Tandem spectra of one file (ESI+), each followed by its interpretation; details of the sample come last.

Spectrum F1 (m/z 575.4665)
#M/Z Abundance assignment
575.466 100.0 C36H63O5+ precursor
557.454 28.7 C36H61O4+ (loss of H2O)
543.402 8.3
389.338 7.0
279.232 4.3 C18H31O2+
557.378 4.2
539.446 4.1 C36H59O3+ (loss of 2 H2O)
185.113 3.9
205.083 3.6
463.351 3.2
461.366 3.2
373.344 2.9 C26H45O+
184.072 2.8
539.379 2.8
487.381 2.6 C31H51O4+ (loss of C5H12O)
279.163 2.5
403.352 2.4
387.345 2.3 C23H47O4+
521.446 2.0
291.232 2.0 C19H31O2+
151.148 1.8 C11H19+
104.107 1.8
149.025 1.8
305.246 1.6 C20H33O2+
287.234 1.5
263.199 1.4 C17H27O2+
161.133 1.1
137.134 1.0
Call: Composition C36H63O5+; not identified further. Estimated probability 0.93. tR 2.4 min.

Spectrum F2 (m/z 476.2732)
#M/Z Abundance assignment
476.274 100.0 C21H44NNaO7P+ precursor
433.232 69.5 C19H39NaO7P+ (loss of C2H5N)
313.273 15.7 C19H37O3+
415.223 14.5 C19H37NaO6P+ (loss of C2H7NO)
441.320 4.4
420.241 3.9
364.175 3.8
195.000 3.1
353.263 2.1
335.251 1.7
458.344 1.4
459.277 1.2
120.966 1.2
356.215 1.1
440.358 1.0
307.107 1.0
145.997 1.0 C2H6NNaO3P+
164.022 1.0
458.374 1.0
363.172 0.9
251.047 0.9
381.297 0.9
176.993 0.9 C3H7NaO5P+
308.113 0.8
474.745 0.8
296.158 0.8
458.292 0.8
85.028 0.8
Call: C21H44NO7P, seen as [M+Na]+: LPE 16:0. The spectrum gives chain length, not branching or attachment site. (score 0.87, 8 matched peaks). tR 1.8 min.

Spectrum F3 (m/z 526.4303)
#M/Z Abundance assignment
526.431 100.0 C27H60NO8+ precursor
327.201 36.8 C14H31O8+
509.404 16.3 C27H57O8+ (loss of NH3)
133.085 10.7
89.061 5.4
177.113 4.6
221.136 1.7
509.192 1.5
465.183 1.1
423.224 1.1
283.173 1.1
524.739 1.0
239.150 0.9
271.263 0.9
265.165 0.7
507.759 0.6
71.087 0.6
184.071 0.6
385.272 0.5
Call: Ion C27H60NO8+, likely [M+NH4]+ of C27H56O8; structure open. Likely class: Organooxygen compounds. Estimated probability 0.91. tR 2.1 min.

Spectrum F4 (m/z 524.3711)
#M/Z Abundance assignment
524.370 100.0 C26H55NO7P+ precursor
184.072 73.5 C5H15NO4P+
506.360 59.7 C26H53NO6P+ (loss of H2O)
104.108 24.1 C5H14NO+
341.305 10.6 C21H41O3+
125.000 8.8 C2H6O4P+
86.098 5.6
258.109 5.4 C8H21NO6P+
522.687 5.3
447.286 4.2 C23H44O6P+ (loss of C3H11NO)
166.062 3.0 C5H13NO3P+
60.083 2.0
163.015 1.1
Call: LPC 18:0, C26H54NO7P, [M+H]+; lysophosphatidylcholine by its class-specific fragments. tR 2.4 min.

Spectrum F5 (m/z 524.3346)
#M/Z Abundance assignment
184.073 100.0 C5H15NO4P+
459.249 28.5
185.076 24.0
186.077 14.0
313.274 12.5 C19H37O3+
421.228 10.7
506.348 8.5
125.000 3.6
146.985 3.4
86.098 2.9
427.339 2.7
496.233 2.5
418.370 2.3
415.219 2.3
127.005 1.6
126.007 1.3
488.417 1.2
Call: Ion C25H51NO8P+, likely [M+H]+ of C25H50NO8P; structure open. Likely class: Glycerophospholipids. Estimated probability 0.93. tR 1.6 min.

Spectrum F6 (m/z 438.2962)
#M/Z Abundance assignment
438.298 100.0 C21H45NO6P+ precursor
266.284 41.3 C18H36N+
284.294 16.3 C18H38NO+
420.289 14.4 C21H43NO5P+ (loss of H2O)
239.149 10.2
421.353 6.4
364.261 3.9 C18H39NO4P+ (loss of C3H6O2)
155.011 1.7 C3H8O5P+
395.254 1.6
89.060 1.5
133.085 1.3
378.129 1.0
403.328 0.9
84.083 0.8
177.109 0.7
124.017 0.6 C2H7NO3P+
97.105 0.6
198.057 0.5
Call: [M+H]+ of C21H44NO6P. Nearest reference: LPE O-16:1; the fit is partial. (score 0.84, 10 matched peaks). tR 2.0 min.

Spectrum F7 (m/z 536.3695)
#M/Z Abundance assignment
536.370 100.0 C27H55NO7P+ precursor
184.072 34.2 C5H15NO4P+
519.402 14.3
501.397 7.0
476.302 5.9
518.371 5.8
104.105 4.7
518.354 3.3
369.282 3.3
419.241 2.5
500.379 2.2
477.225 2.1
465.368 2.1 C25H54O5P+ (loss of C2HNO2)
459.284 2.1 C24H44O6P+ (loss of C3H11NO)
124.998 2.0
347.296 1.8
364.172 1.8
420.234 1.7
483.381 1.6
119.083 1.6
476.207 1.6
161.132 1.2
221.157 1.1
491.294 1.1
383.296 0.9
307.107 0.8
281.055 0.8
476.285 0.8
Call: Lipid: LPC 19:1 (C27H54NO7P, [M+H]+). tR 2.3 min.

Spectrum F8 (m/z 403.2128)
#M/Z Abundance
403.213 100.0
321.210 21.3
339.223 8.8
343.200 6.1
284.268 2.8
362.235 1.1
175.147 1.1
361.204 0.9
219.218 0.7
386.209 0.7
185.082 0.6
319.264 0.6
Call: No annotation. tR 2.4 min.

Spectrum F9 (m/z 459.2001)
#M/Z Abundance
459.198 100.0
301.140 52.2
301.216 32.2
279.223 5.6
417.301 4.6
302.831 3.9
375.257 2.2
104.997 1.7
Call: No annotation. tR 2.3 min.

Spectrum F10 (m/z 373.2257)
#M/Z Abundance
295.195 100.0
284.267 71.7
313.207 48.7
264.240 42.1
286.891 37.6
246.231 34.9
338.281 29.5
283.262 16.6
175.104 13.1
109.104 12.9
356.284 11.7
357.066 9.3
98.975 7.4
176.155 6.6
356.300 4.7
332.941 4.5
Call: No annotation. tR 2.3 min.

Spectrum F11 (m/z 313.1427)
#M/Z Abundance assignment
149.023 100.0 C8H5O3+
295.194 63.7
91.055 61.2 C7H7+
313.144 28.0 C19H21O4+ precursor
205.085 20.2 C12H13O3+
253.212 4.5
239.070 3.2
212.083 2.2
123.115 2.1
121.030 2.1
119.086 2.0
299.258 1.9
123.078 1.7
65.041 1.5
165.129 1.4
156.972 1.4
67.058 1.4
150.020 1.4
137.096 1.3
133.102 1.3
109.104 1.2
97.100 1.1
95.086 1.1
Call: Benzyl butyl phthalate, CCCCOC(=O)c1ccccc1C(=O)OCc1ccccc1 or a close isomer (C19H20O4, [M+H]+). Likely class: Benzene and substituted derivatives. Estimated probability 0.92. tR 2.2 min.
Ranked candidates for C19H20O4 [M+H]+: Benzyl butyl phthalate, CCCCOC(=O)c1ccccc1C(=O)OCc1ccccc1 (0.92) | none of these (0.08)

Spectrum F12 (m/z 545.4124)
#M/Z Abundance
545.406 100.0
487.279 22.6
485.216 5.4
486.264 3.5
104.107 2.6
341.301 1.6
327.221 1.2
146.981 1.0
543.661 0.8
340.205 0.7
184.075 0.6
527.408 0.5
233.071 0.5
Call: Not annotated. tR 2.4 min.

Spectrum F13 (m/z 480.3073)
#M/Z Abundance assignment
480.310 100.0 C23H47NO7P+ precursor
339.289 99.4 C21H39O3+
462.296 28.7 C23H45NO6P+ (loss of H2O)
308.295 8.7 C20H38NO+
419.254 7.2 C21H40O6P+ (loss of C2H7NO)
184.074 6.0 C5H15NO4P+
265.253 4.3 C18H33O+
104.107 4.1 C5H14NO+
181.025 4.0 C5H10O5P+
240.099 4.0 C8H19NO5P+
124.999 3.4
155.010 3.0
86.098 2.3
478.774 2.0
216.062 1.6
62.062 1.3
121.101 1.2
198.056 1.1
166.063 1.1
319.197 1.0
Call: Composition C23H47NO7P+; not identified further. Estimated probability 1.00. tR 1.8 min.

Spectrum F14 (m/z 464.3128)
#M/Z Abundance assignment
464.312 100.0 C23H47NO6P+ precursor
292.300 25.3 C20H38N+
310.310 14.7 C20H40NO+
446.300 12.1 C23H45NO5P+ (loss of H2O)
390.273 3.3
171.139 0.9
155.010 0.8 C3H8O5P+
383.347 0.8
142.026 0.8
429.324 0.7
429.098 0.7
173.021 0.6 C3H10O6P+
223.172 0.6
446.397 0.6
Call: C23H46NO6P, [M+H]+: LPE O-18:2 or an isomer (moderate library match). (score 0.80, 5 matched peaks). tR 2.2 min.

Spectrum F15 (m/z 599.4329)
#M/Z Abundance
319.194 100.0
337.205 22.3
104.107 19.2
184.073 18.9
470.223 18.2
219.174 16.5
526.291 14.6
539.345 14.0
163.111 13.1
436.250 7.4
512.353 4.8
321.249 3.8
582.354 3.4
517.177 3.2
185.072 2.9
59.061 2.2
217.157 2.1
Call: Unassigned. tR 2.0 min.

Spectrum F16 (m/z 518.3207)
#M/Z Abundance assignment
459.248 100.0 C21H41NaO7P+ (loss of C3H9N)
518.321 77.4 C24H50NNaO7P+ precursor
104.108 16.4 C5H14NO+
313.274 14.2 C19H37O3+
146.982 9.4 C2H5NaO4P+
415.221 2.7
86.098 2.6
516.658 2.1
Call: C24H50NO7P, seen as [M+Na]+: LPC 16:0. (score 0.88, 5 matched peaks). tR 1.6 min.

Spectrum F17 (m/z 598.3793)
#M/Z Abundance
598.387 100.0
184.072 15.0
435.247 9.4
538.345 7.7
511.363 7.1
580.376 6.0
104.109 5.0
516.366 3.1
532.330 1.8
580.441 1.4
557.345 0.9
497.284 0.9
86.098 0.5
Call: Not annotated. tR 2.1 min.

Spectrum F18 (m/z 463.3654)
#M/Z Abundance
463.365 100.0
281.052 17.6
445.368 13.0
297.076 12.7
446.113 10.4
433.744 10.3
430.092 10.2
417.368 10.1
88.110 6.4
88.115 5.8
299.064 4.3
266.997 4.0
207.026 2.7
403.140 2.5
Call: No annotation. tR 2.1 min.

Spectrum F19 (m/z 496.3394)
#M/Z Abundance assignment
184.072 100.0 C5H15NO4P+
496.339 95.0 C24H51NO7P+ precursor
478.328 77.3 C24H49NO6P+ (loss of H2O)
104.107 33.8 C5H14NO+
313.273 18.2 C19H37O3+
124.999 13.7 C2H6O4P+
86.097 8.6 C5H12N+
258.109 7.9 C8H21NO6P+
494.747 7.1
419.255 6.2 C21H40O6P+ (loss of C3H11NO)
166.062 5.7 C5H13NO3P+
60.083 3.5
163.014 1.7
181.025 1.1
Call: Lipid: LPC 16:0 (C24H50NO7P, [M+H]+). tR 1.7 min.

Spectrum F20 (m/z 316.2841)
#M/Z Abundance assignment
316.284 100.0 C18H38NO3+ precursor
256.263 27.9 C16H34NO+ (loss of C2H4O2)
87.046 10.0
256.964 4.1
102.092 2.9 C5H12NO+
230.248 2.4 C14H32NO+ (loss of C4H6O2)
281.244 1.9
267.231 1.9 C17H31O2+ (loss of CH7NO)
299.257 1.9 C18H35O3+ (loss of NH3)
274.971 1.5
70.068 1.1
88.076 0.9
212.236 0.8
95.090 0.7
151.147 0.6
249.221 0.6
257.247 0.6
109.101 0.5
57.074 0.5
Call: Composition C18H38NO3+; not identified further. Estimated probability 1.00. tR 2.0 min.
Ranked candidates for C18H37NO3 [M+H]+: 2-[dodecyl(2-hydroxyethyl)amino]ethyl acetate, CCCCCCCCCCCCN(CCO)CCOC(C)=O (0.26) | none of these (0.74)

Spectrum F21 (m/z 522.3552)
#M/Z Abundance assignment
522.355 100.0 C26H53NO7P+ precursor
184.073 69.1 C5H15NO4P+
504.345 40.3 C26H51NO6P+ (loss of H2O)
104.108 21.0 C5H14NO+
339.290 6.0 C21H39O3+
125.000 5.9 C2H6O4P+
520.674 4.1
86.098 3.9
258.110 3.1 C8H21NO6P+
445.271 2.6
166.062 2.0
60.083 1.3
Call: LPC 18:1, C26H52NO7P, [M+H]+; lysophosphatidylcholine by its class-specific fragments. tR 1.8 min.

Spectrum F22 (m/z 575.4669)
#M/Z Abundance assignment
575.465 100.0 C36H63O5+ precursor
557.456 30.9 C36H61O4+ (loss of H2O)
279.232 7.6 C18H31O2+
539.445 5.7 C36H59O3+ (loss of 2 H2O)
389.341 4.2 C26H45O2+
557.360 4.0
521.437 3.5 C36H57O2+ (loss of 3 H2O)
514.193 3.4
518.321 3.1
459.244 3.0
435.343 3.0
427.351 3.0
184.072 2.9
461.358 2.7
185.115 2.4
319.258 2.4
293.208 2.4
121.101 2.3 C9H13+
475.374 2.1
463.359 2.1
411.327 2.0
123.114 2.0
401.358 1.9
305.246 1.9 C20H33O2+
280.163 1.8
495.451 1.8
377.342 1.7 C25H45O2+
373.345 1.7 C26H45O+
Call: Composition C36H63O5+; not identified further. Estimated probability 0.91. tR 1.8 min.

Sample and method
Source: Homo sapiens
Preparation in this study: Serum lipid extraction.
Method: LC-QTOF positive mode
Material: serum
Clinical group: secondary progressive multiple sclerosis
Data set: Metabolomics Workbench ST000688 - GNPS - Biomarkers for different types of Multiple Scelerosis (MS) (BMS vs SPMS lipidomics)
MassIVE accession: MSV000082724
